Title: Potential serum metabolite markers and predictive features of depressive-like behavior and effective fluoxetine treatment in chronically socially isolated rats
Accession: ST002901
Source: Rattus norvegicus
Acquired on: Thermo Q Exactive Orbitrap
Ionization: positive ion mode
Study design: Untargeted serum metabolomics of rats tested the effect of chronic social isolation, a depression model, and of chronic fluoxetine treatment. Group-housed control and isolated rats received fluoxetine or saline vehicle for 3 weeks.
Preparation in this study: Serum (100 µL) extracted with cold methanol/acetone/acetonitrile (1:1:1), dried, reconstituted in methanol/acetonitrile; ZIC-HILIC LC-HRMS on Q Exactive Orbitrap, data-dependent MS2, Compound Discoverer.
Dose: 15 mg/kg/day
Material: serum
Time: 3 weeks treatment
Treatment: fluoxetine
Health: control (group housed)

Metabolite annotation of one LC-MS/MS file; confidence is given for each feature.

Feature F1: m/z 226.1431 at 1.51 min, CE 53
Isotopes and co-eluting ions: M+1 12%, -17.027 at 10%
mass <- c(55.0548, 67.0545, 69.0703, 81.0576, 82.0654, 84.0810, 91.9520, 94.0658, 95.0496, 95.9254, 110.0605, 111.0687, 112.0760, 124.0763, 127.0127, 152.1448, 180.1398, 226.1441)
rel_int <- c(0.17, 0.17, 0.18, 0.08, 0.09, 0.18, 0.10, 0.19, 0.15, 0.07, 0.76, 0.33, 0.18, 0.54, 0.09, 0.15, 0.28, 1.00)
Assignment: Ion C12H20NO3+, likely [M+H]+ of C12H19NO3; structure open. Likely class: Carboxylic acids and derivatives.
Ranked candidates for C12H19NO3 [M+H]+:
C=CC12CCC(=O)N1C(C(C)(C)C)OC2O (0.10)
something else (0.90)
Peaks:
55.0548 C4H7+
67.0545 C5H7+
69.0703 C5H9+
82.0654 C5H8N+
84.0810 C5H10N+
94.0658 C6H8N+
95.0496 C6H7O+
110.0605 C6H8NO+
112.0760 C6H10NO+
124.0763 C7H10NO+
152.1448 C10H18N+
180.1398 C11H18NO+
226.1441 C12H20NO3+ precursor

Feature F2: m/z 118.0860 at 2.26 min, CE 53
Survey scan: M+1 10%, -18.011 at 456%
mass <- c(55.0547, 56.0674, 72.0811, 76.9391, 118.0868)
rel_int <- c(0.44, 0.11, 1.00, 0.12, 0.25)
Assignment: Composition C5H12NO2+; not identified further. Likely class: Carboxylic acids and derivatives.
Peaks:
55.0547 C4H7+
72.0811 C4H10N+
118.0868 C5H12NO2+ precursor

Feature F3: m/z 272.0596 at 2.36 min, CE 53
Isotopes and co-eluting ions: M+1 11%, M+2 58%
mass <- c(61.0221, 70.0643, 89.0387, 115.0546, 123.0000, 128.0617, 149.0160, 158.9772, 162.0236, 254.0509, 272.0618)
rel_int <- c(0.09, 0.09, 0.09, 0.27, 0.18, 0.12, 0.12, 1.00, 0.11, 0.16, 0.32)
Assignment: Ion C13H16Cl2NO+, likely [M+H]+ of C13H15Cl2NO; structure open.
Ranked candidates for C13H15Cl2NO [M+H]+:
CNC1(c2cccc(Cl)c2Cl)CCCCC1=O (in silico) (0.09)
CNC1(c2ccc(Cl)c(Cl)c2)CCCCC1=O (in silico) (0.05)
something else (0.86)
Peaks:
89.0387 C7H5+
115.0546 C9H7+
123.0000 C7H4Cl+
128.0617 C10H8+•
149.0160 C9H6Cl+
158.9772 C7H5Cl2+
162.0236 C10H7Cl+•
254.0509 C13H14Cl2N+
272.0618 C13H16Cl2NO+ precursor

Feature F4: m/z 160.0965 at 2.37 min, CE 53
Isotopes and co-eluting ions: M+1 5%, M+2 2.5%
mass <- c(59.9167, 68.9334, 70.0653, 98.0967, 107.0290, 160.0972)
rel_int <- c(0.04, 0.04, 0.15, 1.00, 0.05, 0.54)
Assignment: Composition C7H14NO3+; not identified further.
Peaks:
70.0653 C4H8N+
98.0967 C6H12N+
160.0972 C7H14NO3+ precursor

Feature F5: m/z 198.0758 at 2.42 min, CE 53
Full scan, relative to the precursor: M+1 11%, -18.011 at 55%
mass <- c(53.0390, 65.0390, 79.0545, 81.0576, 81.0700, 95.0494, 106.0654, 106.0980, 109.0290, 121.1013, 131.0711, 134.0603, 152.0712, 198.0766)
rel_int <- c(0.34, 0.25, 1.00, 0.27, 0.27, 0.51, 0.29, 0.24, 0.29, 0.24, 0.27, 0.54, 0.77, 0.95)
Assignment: Ion C9H12NO4+, likely [M+H]+ of C9H11NO4; structure open.
Ranked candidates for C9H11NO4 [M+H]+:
dopa, NC(Cc1ccc(O)c(O)c1)C(=O)O (0.07)
2-(4-hydroxy-3,5-dimethyl-6-oxo-1H-pyridin-2-yl)acetic acid, Cc1c(O)nc(CC(=O)O)c(C)c1O (0.05)
CC=C1C=C(C(=O)O)NC(C(=O)O)C1 (in silico) (0.04)
something else (0.84)
Peaks:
53.0390 C4H5+
65.0390 C5H5+
79.0545 C6H7+
81.0700 C6H9+
95.0494 C6H7O+
106.0654 C7H8N+
109.0290 C6H5O2+
131.0711 C6H11O3+
134.0603 C8H8NO+
152.0712 C8H10NO2+
198.0766 C9H12NO4+ precursor

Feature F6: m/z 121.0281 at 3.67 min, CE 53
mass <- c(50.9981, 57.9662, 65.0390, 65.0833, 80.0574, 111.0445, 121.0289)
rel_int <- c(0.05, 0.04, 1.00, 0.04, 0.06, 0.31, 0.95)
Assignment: Composition C7H5O2+; not identified further.
Ranked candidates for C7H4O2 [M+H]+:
8-oxabicyclo[3.2.1]octa-1(7),3,5-trien-2-one, O=c1ccc2ccc1o2 (0.11)
cyclopenta[b]furan-2-one, O=C1C=C2C=CC=C2O1 (0.06)
something else (0.83)
Peaks:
65.0390 C5H5+
121.0289 C7H5O2+ precursor

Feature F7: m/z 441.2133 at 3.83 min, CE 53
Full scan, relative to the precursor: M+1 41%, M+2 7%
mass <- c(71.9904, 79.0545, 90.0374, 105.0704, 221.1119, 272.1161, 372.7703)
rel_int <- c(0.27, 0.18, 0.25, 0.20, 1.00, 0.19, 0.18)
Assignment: Composition C24H33N4S2+; not identified further. Likely class: Benzene and substituted derivatives.
Peaks:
71.9904 C2H2NS+
79.0545 C6H7+
90.0374 C3H8NS+
105.0704 C8H9+
221.1119 C12H17N2S+

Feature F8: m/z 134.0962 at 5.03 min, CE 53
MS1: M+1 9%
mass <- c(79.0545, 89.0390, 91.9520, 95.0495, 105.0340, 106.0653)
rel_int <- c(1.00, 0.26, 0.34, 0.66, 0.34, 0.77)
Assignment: Composition C9H12N+; not identified further.
Ranked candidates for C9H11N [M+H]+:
1,2,3,4-Tetrahydroquinoline, c1ccc2c(c1)CCCN2 (0.27)
something else (0.73)
Peaks:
79.0545 C6H7+
89.0390 C7H5+
106.0653 C7H8N+

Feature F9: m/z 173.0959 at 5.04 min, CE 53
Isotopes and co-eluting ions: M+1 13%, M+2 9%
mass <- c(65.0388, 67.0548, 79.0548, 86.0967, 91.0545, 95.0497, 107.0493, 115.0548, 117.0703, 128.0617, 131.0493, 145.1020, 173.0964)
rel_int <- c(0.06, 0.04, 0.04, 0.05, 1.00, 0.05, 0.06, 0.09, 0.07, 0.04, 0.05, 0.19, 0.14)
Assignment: Composition C12H13O+; not identified further. Possibly formed in the source.
Peaks:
65.0388 C5H5+
67.0548 C5H7+
91.0545 C7H7+
95.0497 C6H7O+
107.0493 C7H7O+
115.0548 C9H7+
117.0703 C9H9+
131.0493 C9H7O+
145.1020 C11H13+
173.0964 C12H13O+ precursor

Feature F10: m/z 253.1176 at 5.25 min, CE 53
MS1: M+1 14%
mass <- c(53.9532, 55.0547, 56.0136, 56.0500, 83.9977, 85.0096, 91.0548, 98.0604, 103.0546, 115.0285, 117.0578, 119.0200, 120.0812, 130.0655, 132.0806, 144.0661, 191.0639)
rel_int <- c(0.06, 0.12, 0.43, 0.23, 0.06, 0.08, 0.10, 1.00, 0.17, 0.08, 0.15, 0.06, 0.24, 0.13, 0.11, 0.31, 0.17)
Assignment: Best ion formula, uncertain: C12H17N2O4+.
Peaks:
55.0547 C4H7+
56.0136 C2H2NO+
56.0500 C3H6N+
91.0548 C7H7+
98.0604 C5H8NO+
103.0546 C8H7+
117.0578 C8H7N+•
120.0812 C8H10N+
130.0655 C9H8N+
132.0806 C9H10N+
144.0661 C6H10NO3+

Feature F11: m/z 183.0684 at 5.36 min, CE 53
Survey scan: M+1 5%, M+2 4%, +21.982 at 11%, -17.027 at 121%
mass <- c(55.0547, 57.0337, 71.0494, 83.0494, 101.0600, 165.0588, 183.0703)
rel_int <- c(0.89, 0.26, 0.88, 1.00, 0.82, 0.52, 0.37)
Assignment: Ion C6H15O4S+, likely [M+H]+ of C6H14O4S; structure open.
Peaks:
55.0547 C4H7+
57.0337 C3H5O+
71.0494 C4H7O+
83.0494 C5H7O+
101.0600 C5H9O2+
165.0588 C6H13O3S+
183.0703 C6H15O4S+ precursor

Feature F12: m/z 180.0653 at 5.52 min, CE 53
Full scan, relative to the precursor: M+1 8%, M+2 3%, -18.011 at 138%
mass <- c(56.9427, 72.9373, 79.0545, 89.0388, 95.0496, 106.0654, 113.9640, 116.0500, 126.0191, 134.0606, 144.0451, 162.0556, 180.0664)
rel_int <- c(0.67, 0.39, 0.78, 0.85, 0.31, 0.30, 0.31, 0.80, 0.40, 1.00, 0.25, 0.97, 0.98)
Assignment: Ion C9H10NO3+, likely [M+H]+ of C9H9NO3; structure open.
Peaks:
79.0545 C6H7+
89.0388 C7H5+
95.0496 C6H7O+
106.0654 C7H8N+
116.0500 C8H6N+
126.0191 C5H4NO3+
134.0606 C8H8NO+
144.0451 C9H6NO+
162.0556 C9H8NO2+
180.0664 C9H10NO3+ precursor

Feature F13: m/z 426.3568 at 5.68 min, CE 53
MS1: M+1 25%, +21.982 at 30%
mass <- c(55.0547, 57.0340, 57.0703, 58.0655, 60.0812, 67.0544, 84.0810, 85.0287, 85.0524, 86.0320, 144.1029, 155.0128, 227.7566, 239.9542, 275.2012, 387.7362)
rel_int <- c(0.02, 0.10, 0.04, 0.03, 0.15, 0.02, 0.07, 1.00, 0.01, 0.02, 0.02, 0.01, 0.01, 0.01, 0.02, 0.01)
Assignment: Composition C25H48NO4+; not identified further. Likely class: Fatty Acyls.
Peaks:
57.0340 C3H5O+
60.0812 C3H10N+
84.0810 C5H10N+
85.0287 C4H5O2+

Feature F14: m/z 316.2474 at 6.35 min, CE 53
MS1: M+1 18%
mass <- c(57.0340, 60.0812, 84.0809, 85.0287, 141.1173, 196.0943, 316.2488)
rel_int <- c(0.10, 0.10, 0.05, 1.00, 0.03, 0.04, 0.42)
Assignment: Composition C17H34NO4+; not identified further. Likely class: Fatty Acyls.
Peaks:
57.0340 C3H5O+
60.0812 C3H10N+
84.0809 C5H10N+
85.0287 C4H5O2+
316.2488 C17H34NO4+ precursor

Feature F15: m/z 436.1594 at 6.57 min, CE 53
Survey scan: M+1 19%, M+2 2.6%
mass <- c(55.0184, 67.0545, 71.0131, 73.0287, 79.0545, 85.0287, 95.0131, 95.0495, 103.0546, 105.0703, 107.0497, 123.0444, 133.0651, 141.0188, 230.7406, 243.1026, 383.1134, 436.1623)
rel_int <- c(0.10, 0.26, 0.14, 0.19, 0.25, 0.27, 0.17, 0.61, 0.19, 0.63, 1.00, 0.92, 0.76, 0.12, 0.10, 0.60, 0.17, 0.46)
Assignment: Ion C21H26NO9+, likely [M+NH4]+ of C21H22O9; structure open. Likely class: Isoflavonoids.
Ranked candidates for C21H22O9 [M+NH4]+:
Equol 7-O-glucuronide, O=C(O)C1OC(Oc2ccc3c(c2)OCC(c2ccc(O)cc2)C3)C(O)C(O)C1O (0.33)
Equol 4'-O-glucuronide, O=C(O)C1OC(Oc2ccc(C3COc4cc(O)ccc4C3)cc2)C(O)C(O)C1O (0.06)
something else (0.61)
Peaks:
55.0184 C3H3O+
67.0545 C5H7+
71.0131 C3H3O2+
73.0287 C3H5O2+
79.0545 C6H7+
85.0287 C4H5O2+
95.0131 C5H3O2+
95.0495 C6H7O+
103.0546 C8H7+
105.0703 C8H9+
107.0497 C7H7O+
123.0444 C7H7O2+
133.0651 C9H9O+
141.0188 C6H5O4+
243.1026 C15H15O3+
383.1134 C21H19O7+
436.1623 C21H26NO9+ precursor

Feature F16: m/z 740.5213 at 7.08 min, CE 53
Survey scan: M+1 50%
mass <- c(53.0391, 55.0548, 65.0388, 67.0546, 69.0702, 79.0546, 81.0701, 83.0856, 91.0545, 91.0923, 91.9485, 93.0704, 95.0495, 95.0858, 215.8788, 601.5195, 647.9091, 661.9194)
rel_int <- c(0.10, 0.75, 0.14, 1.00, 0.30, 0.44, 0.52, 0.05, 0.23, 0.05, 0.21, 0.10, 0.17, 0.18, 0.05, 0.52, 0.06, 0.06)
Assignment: Best ion formula, uncertain: C41H75NO8P+.
Peaks:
53.0391 C4H5+
55.0548 C4H7+
65.0388 C5H5+
67.0546 C5H7+
69.0702 C5H9+
79.0546 C6H7+
81.0701 C6H9+
83.0856 C6H11+
91.0545 C7H7+
93.0704 C7H9+
95.0495 C6H7O+
95.0858 C7H11+
601.5195 C39H69O4+

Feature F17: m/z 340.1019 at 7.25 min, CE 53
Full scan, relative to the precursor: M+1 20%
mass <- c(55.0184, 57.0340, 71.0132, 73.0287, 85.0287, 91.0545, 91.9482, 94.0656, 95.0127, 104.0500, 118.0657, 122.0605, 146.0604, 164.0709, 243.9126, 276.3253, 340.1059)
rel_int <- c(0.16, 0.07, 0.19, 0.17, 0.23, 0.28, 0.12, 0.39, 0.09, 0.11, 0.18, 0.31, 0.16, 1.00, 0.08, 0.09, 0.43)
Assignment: Ion C15H18NO8+, likely [M+H]+ of C15H17NO8; structure open. Likely class: Organooxygen compounds.
Ranked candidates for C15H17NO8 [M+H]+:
O=C1CCc2cc(OC3OC(C(=O)O)C(O)C(O)C3O)ccc2N1 (0.11)
O=C1CCc2cccc(OC3OC(C(=O)O)C(O)C(O)C3O)c2N1 (in silico) (0.04)
something else (0.85)
Peaks:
55.0184 C3H3O+
57.0340 C3H5O+
71.0132 C3H3O2+
73.0287 C3H5O2+
85.0287 C4H5O2+
91.0545 C7H7+
94.0656 C6H8N+
95.0127 C5H3O2+
104.0500 C7H6N+
118.0657 C8H8N+
122.0605 C7H8NO+
146.0604 C9H8NO+
164.0709 C9H10NO2+
340.1059 C15H18NO8+ precursor

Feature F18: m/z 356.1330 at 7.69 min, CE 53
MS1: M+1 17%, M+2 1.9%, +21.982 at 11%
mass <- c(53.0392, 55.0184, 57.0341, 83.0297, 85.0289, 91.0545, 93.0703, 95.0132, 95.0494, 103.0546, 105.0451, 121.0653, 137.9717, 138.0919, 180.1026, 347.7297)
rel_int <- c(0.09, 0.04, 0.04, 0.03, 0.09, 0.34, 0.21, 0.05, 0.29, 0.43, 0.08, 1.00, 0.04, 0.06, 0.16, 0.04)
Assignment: Ion C16H22NO8+, likely [M+H]+ of C16H21NO8; structure open. Likely class: Organooxygen compounds.
Ranked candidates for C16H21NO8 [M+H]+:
CC(=O)NCCc1ccc(OC2OC(C(=O)O)C(O)C(O)C2O)cc1 (in silico) (0.18)
something else (0.82)
Peaks:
53.0392 C4H5+
57.0341 C3H5O+
85.0289 C4H5O2+
91.0545 C7H7+
93.0703 C7H9+
95.0132 C5H3O2+
95.0494 C6H7O+
103.0546 C8H7+
121.0653 C8H9O+
138.0919 C8H12NO+
180.1026 C10H14NO2+

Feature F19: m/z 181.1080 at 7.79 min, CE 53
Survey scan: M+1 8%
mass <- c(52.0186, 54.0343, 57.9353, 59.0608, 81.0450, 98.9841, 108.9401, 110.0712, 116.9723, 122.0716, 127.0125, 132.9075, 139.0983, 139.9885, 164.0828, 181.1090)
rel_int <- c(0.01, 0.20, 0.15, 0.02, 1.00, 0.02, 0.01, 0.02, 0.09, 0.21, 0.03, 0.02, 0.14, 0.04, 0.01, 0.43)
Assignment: Composition C8H13N4O+; not identified further. Likely class: Diazines.
Peaks:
54.0343 C3H4N+
81.0450 C4H5N2+
122.0716 C6H8N3+
139.0983 C6H11N4+
181.1090 C8H13N4O+ precursor

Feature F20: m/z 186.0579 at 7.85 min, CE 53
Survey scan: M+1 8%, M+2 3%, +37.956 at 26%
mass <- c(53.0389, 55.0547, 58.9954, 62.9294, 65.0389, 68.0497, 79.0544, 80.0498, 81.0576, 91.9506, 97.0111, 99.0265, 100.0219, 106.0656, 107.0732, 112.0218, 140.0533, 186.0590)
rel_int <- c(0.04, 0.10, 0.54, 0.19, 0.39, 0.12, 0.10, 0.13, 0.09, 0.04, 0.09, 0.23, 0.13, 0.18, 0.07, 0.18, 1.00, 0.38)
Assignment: Ion C8H12NO2S+, likely [M+H]+ of C8H11NO2S; structure open. Likely class: Azoles.
Peaks:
53.0389 C4H5+
55.0547 C4H7+
58.9954 C2H3S+
65.0389 C5H5+
68.0497 C4H6N+
79.0544 C6H7+
80.0498 C5H6N+
97.0111 C5H5S+
99.0265 C5H7S+
100.0219 C4H6NS+
106.0656 C7H8N+
112.0218 C5H6NS+
140.0533 C7H10NS+
186.0590 C8H12NO2S+ precursor
